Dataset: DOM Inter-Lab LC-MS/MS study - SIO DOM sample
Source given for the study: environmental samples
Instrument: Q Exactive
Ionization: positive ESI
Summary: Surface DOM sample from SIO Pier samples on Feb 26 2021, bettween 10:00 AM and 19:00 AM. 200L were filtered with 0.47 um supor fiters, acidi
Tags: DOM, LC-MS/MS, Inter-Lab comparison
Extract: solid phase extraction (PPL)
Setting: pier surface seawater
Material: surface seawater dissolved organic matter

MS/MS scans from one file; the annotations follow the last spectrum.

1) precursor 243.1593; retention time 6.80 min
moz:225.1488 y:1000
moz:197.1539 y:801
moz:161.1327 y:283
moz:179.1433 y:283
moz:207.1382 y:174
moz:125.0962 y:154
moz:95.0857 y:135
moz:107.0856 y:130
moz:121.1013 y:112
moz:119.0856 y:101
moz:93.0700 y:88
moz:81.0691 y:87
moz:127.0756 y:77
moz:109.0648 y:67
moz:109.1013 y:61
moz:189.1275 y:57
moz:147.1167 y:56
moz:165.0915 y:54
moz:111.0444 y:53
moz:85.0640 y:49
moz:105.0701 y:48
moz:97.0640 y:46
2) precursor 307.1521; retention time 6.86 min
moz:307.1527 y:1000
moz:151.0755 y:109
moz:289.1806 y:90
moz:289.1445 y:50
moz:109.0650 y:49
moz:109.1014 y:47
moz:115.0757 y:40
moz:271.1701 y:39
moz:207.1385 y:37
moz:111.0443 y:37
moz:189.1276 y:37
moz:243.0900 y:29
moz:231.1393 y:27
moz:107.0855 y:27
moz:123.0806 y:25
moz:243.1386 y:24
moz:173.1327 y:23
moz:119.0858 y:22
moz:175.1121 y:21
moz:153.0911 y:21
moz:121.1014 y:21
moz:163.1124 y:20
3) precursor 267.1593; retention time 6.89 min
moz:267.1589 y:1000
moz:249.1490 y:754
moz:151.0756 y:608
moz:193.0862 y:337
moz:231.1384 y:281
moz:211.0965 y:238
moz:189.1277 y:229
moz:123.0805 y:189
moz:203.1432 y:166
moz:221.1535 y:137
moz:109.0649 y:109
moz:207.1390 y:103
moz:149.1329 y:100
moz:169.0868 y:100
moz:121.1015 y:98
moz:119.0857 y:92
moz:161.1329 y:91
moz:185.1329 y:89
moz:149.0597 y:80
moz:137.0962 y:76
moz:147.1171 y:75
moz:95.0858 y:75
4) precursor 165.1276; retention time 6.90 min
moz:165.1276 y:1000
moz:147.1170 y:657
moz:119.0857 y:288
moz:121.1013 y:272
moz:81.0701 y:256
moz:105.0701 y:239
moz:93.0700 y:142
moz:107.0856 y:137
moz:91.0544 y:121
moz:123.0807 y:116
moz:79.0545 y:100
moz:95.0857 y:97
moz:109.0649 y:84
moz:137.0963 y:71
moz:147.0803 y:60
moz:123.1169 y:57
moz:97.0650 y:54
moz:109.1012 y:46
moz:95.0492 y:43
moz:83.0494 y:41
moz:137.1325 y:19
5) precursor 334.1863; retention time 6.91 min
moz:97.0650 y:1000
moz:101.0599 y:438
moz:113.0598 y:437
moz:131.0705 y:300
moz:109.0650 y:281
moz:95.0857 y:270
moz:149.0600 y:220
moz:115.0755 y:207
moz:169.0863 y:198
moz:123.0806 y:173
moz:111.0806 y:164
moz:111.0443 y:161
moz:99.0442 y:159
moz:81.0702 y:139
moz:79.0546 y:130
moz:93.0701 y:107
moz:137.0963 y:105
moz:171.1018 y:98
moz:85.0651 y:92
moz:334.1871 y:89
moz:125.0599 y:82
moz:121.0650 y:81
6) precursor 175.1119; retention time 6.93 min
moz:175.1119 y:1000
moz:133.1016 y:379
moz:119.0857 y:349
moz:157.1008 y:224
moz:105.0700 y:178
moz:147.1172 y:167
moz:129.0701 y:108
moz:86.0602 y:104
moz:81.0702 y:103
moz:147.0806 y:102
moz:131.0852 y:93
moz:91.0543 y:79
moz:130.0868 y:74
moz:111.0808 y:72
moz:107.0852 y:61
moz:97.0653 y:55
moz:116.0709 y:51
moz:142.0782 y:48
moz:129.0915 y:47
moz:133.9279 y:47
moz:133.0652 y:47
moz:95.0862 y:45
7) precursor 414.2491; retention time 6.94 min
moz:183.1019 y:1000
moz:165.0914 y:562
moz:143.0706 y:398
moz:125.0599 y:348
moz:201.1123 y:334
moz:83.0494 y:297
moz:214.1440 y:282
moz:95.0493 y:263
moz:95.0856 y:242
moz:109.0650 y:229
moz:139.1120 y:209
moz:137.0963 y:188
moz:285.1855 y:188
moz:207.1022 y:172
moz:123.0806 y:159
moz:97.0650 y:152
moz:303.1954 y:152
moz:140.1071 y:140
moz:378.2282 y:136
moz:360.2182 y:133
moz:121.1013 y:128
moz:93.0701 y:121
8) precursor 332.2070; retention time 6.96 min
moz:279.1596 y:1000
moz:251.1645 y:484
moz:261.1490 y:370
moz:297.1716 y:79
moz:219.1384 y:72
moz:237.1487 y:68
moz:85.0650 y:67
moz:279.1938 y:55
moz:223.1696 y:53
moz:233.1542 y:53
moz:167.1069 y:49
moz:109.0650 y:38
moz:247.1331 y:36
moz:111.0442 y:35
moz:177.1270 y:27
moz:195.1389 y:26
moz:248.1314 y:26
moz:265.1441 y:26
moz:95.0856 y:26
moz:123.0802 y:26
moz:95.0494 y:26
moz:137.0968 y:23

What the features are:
1 (243.1593): No confident match or formula.
2 (307.1521): Likely formula C15H24O5 ([M+Na]+, ion C15H24NaO5+). This ion alone may not settle the call.
3 (267.1593): The ion is C15H23O4+.
4 (165.1276): The ion is C11H17O+. Class: Organooxygen compounds.
5 (334.1863): Likely formula C15H24O7 ([M+NH4]+, ion C15H28NO7+).
Ranked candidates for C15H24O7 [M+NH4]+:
0.11 CC1(C)OCC(C2OC(C)(C)OC2C2OC(C)(C)OC2=O)O1
0.89 not listed
6 (175.1119): The ion is C12H15O+. May be an in-source fragment.
7 (414.2491): Likely formula C21H35NO7 ([M+H]+, ion C21H36NO7+).
8 (332.2070): Likely formula C16H26O6 ([M+NH4]+, ion C16H30NO6+).
